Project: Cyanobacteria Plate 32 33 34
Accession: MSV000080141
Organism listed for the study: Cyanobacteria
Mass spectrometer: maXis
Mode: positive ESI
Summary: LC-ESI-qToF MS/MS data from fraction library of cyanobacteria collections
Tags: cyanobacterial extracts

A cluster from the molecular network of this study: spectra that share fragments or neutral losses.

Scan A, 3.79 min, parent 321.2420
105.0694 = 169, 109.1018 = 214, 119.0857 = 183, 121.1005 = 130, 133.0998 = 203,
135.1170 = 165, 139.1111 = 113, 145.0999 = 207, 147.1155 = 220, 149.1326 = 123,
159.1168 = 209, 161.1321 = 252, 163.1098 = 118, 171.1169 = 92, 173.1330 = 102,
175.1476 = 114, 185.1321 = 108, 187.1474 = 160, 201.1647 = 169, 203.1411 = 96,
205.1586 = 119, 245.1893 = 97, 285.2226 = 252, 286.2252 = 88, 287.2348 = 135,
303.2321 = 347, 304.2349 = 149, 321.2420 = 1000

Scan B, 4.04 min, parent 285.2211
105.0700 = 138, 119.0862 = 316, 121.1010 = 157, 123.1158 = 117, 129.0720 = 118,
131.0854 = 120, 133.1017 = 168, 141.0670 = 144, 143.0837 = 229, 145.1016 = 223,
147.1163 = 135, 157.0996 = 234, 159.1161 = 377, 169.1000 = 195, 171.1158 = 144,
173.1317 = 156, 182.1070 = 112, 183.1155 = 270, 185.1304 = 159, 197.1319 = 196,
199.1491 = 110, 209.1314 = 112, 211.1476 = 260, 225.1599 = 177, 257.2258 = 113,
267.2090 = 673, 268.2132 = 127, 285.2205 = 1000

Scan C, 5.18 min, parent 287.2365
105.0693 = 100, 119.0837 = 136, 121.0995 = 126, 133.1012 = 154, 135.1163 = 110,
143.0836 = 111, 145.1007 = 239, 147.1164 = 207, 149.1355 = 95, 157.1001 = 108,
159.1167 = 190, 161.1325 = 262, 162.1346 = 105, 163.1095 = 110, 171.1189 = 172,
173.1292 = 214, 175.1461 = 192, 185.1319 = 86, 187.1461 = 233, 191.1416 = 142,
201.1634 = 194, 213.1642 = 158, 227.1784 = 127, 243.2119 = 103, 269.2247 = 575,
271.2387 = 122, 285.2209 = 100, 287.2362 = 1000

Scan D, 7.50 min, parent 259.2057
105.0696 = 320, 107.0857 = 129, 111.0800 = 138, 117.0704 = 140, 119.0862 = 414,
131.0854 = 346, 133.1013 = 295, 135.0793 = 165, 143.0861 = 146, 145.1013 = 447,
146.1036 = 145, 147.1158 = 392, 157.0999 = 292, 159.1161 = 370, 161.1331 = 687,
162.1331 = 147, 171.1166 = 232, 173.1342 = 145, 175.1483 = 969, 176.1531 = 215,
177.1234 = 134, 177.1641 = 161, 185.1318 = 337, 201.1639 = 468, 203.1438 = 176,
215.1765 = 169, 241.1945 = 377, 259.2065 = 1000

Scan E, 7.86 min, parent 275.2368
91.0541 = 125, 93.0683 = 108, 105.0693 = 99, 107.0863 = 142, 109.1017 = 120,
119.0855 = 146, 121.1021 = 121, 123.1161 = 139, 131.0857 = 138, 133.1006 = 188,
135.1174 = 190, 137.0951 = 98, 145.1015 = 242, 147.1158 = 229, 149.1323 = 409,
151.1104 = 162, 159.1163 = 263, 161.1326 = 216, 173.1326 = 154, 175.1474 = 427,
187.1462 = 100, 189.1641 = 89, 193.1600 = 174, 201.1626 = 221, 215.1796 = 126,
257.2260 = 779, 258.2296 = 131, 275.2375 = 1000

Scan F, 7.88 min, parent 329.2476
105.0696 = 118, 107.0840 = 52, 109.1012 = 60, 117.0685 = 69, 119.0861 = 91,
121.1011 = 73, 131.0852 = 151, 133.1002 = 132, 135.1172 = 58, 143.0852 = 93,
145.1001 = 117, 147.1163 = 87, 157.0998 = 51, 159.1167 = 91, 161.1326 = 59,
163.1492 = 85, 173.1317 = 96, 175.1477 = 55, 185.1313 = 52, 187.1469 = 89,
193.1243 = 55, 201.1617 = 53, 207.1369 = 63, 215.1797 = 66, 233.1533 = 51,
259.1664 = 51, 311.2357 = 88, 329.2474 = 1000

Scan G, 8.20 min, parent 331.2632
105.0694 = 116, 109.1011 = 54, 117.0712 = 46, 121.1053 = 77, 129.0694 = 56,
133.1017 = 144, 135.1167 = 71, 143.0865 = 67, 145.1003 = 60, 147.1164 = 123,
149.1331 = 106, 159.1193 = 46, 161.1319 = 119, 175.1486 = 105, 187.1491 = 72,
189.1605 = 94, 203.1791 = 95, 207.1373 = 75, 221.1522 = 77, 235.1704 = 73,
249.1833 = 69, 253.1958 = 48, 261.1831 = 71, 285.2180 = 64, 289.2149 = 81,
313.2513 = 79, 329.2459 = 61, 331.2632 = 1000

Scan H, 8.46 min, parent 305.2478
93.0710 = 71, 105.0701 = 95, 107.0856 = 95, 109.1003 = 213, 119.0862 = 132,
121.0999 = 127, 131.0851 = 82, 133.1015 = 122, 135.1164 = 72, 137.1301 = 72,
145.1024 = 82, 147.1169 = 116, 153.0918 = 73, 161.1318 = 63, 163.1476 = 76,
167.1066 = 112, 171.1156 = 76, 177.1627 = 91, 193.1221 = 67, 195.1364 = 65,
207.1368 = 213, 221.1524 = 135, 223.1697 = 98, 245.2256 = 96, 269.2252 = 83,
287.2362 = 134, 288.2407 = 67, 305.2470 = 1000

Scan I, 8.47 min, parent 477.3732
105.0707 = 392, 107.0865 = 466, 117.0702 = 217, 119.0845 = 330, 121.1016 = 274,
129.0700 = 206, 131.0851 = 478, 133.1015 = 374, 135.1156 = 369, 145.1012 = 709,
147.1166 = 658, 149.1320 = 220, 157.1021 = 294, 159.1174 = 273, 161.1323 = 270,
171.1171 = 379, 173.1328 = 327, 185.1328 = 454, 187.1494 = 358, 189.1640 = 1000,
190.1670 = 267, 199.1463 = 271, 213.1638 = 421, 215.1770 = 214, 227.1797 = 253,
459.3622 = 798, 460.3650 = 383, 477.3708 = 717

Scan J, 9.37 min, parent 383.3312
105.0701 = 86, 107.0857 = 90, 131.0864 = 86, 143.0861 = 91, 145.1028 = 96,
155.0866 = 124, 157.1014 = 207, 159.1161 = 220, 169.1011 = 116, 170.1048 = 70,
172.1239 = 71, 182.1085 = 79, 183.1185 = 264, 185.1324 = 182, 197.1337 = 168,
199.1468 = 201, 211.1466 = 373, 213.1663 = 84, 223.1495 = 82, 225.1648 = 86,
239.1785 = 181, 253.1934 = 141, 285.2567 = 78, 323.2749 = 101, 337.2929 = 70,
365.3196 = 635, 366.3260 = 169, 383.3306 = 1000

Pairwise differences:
H to F: +23.9998, +C2
F to G: +2.0156, +H2
F to I: +148.1255, +C11H16
C to I: +190.1367, +C13H18O
E to C: +11.9997, +C
B to C: +2.0154, +H2
C to A: +34.0056, +H2O2
D to E: +16.0310, +CH4
B to J: +98.1101, +C7H14

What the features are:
H: Tentative: FA 20:4 (C20H32O2, [M+H]+).
F: Tentative: FA 22:6 (C22H32O2, [M+H]+). Compound class: fatty acid.
G: Ion formula C22H35O2+; adduct and structure open. Confidence 1.00.
I: Best ion formula, uncertain: C33H49O2+.
C: Ion formula C20H31O+; adduct and structure open.
E: Ion formula C19H31O+; adduct and structure open. Confidence 1.00.
B: Ion formula C20H29O+; adduct and structure open. Confidence 1.00.
A: Ion formula C20H33O3+; adduct and structure open. Confidence 1.00.
D: Ion formula C18H27O+; adduct and structure open.
J: Ion formula C27H43O+; adduct and structure open.
